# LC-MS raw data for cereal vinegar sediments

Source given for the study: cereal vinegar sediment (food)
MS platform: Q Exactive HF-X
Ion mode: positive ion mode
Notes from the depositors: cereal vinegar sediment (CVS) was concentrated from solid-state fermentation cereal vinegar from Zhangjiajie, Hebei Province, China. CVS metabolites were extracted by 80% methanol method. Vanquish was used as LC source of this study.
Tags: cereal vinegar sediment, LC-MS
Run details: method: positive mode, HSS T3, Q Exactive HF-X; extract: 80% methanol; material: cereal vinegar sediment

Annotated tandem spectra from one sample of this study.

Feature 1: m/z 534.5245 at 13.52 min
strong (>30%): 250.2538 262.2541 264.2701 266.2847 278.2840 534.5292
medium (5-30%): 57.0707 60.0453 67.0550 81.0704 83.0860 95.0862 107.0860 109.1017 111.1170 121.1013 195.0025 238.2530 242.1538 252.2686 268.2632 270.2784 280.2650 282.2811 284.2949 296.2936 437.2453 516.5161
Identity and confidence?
Ion formula C35H68NO2+; adduct and structure open.

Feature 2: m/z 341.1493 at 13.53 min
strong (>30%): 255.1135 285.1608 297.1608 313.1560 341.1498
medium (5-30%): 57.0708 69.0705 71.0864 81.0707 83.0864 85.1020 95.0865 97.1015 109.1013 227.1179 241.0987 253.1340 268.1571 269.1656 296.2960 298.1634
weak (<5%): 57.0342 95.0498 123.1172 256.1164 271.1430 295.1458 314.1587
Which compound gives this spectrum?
Formula C19H20N2O4 ([M+H]+), rings plus double bonds: 11. No structure assigned.

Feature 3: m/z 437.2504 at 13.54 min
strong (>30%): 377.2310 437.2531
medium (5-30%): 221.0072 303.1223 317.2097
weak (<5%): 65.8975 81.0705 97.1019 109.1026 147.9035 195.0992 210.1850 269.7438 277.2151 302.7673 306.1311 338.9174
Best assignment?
Likely formula C22H38O7 ([M+Na]+, ion C22H38NaO7+).

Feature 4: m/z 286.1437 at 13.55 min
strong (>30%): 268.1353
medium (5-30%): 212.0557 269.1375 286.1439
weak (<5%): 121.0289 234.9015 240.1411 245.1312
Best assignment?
Ion formula C17H20NO3+; adduct and structure open.

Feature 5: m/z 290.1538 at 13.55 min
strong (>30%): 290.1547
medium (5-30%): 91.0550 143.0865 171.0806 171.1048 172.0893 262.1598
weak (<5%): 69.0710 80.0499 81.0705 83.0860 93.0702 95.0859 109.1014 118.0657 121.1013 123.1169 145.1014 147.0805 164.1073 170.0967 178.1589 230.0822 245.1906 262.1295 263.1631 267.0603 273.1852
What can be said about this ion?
Precursor ion composition C20H20NO+; no structure assigned.

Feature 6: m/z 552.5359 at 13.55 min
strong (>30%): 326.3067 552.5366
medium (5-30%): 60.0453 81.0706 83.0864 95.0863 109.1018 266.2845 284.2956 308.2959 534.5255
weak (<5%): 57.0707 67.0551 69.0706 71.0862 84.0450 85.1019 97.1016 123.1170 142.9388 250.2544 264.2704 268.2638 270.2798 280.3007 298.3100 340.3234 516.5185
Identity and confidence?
Ion formula C35H70NO3+; adduct and structure open.

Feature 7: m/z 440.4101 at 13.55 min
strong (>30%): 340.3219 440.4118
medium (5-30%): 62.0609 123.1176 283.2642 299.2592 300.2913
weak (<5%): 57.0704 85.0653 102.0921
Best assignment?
Likely formula C27H53NO3 ([M+H]+, ion C27H54NO3+). Class: Fatty Acyls.
Ranked candidates for C27H53NO3 [M+H]+: CCCCCCCCCCCCCCCC(=O)OCCN1C(C)(C)CC(O)CC1(C)C (in silico): 20% | something else: 80%

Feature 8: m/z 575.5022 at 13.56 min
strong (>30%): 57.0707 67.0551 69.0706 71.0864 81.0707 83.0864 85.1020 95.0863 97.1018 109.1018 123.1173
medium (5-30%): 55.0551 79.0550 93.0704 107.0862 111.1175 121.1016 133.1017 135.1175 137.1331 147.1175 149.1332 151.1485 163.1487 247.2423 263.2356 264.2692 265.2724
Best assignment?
Likely formula C37H68O5 ([M+H-H2O]+, ion C37H67O4+). Class: Glycerolipids.

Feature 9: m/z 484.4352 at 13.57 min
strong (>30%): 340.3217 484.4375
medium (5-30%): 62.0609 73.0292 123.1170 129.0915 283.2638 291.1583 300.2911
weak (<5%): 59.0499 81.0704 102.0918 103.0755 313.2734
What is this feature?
Ion formula C29H58NO4+; adduct and structure open.

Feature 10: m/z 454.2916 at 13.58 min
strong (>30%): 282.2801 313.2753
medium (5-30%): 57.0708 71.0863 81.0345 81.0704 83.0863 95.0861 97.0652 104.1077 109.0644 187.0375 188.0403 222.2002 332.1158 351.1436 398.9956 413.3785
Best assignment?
Lipid: LPE 16:0 (C21H44NO7P, [M+H]+).

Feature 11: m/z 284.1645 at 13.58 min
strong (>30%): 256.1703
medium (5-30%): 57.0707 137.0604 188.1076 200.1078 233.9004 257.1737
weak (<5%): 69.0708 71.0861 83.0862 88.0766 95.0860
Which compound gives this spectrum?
Ion formula C18H22NO2+; adduct and structure open.

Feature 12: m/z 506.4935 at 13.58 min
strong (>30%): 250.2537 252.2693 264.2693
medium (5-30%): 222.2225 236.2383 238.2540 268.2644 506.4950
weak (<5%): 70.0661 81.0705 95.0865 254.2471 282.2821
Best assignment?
Ion formula C33H64NO2+; adduct and structure open. Class: Sphingolipids.

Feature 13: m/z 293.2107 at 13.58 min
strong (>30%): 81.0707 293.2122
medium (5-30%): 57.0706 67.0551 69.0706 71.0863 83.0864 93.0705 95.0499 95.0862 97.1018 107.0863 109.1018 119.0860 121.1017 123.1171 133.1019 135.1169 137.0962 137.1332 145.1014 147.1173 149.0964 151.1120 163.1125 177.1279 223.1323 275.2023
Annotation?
Ion formula C18H29O3+; adduct and structure open.

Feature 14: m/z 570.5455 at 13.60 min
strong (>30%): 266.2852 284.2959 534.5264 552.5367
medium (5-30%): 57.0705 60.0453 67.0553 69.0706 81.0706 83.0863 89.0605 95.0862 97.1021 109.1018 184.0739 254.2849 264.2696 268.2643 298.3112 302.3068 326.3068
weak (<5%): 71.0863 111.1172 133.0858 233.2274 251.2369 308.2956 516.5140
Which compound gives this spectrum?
Likely formula C35H71NO4 ([M+H]+, ion C35H72NO4+).

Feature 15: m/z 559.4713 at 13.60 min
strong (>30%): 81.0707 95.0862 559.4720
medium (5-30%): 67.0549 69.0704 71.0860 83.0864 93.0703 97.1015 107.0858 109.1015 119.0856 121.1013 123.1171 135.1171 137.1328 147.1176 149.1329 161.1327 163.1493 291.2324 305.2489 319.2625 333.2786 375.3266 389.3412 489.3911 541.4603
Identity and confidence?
Ion formula C36H63O4+; adduct and structure open.

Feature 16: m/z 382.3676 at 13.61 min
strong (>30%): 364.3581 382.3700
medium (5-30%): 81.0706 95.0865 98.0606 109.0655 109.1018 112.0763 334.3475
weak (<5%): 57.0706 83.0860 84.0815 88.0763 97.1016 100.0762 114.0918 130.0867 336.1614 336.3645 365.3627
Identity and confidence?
Likely formula C24H47NO2 ([M+H]+, ion C24H48NO2+).

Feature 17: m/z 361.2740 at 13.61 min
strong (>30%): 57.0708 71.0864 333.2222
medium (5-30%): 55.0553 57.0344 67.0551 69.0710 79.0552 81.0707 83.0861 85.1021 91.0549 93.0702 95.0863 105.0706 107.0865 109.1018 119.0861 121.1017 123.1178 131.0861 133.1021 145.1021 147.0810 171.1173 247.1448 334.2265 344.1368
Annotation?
Ion formula C23H37O3+; adduct and structure open.

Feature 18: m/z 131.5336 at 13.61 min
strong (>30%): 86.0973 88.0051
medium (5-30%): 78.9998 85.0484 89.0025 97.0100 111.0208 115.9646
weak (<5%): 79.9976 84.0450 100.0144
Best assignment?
Unassigned.

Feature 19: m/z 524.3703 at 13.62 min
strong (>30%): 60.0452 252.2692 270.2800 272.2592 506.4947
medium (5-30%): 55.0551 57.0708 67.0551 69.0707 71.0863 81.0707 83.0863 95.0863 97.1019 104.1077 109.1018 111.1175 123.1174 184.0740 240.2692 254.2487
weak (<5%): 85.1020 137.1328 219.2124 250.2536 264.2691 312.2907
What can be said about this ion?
Ion formula C26H55NO7P+; adduct and structure open. Class: Glycerophospholipids.

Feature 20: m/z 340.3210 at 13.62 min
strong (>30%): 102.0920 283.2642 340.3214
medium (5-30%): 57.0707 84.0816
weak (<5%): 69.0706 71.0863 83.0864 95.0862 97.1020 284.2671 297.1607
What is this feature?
Ion formula C21H42NO2+; adduct and structure open.

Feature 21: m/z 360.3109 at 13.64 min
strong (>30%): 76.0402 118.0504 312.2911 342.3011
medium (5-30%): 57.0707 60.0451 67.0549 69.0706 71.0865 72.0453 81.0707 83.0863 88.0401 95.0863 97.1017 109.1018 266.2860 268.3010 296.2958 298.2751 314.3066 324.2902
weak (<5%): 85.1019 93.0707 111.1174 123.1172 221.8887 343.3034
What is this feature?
Likely formula C20H41NO4 ([M+H]+, ion C20H42NO4+). Class: Carboxylic acids and derivatives.
Ranked candidates for C20H41NO4 [M+H]+: CCCCCCCCCCCCCCCC(O)C(CO)NCC(=O)O (in silico): 17% | something else: 83%

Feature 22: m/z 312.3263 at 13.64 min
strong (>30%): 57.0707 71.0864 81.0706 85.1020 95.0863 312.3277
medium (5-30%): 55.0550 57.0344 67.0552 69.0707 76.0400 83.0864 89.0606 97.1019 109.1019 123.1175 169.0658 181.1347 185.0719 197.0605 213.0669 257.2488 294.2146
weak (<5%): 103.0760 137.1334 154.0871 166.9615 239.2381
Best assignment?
Ion formula C20H42NO+; adduct and structure open.
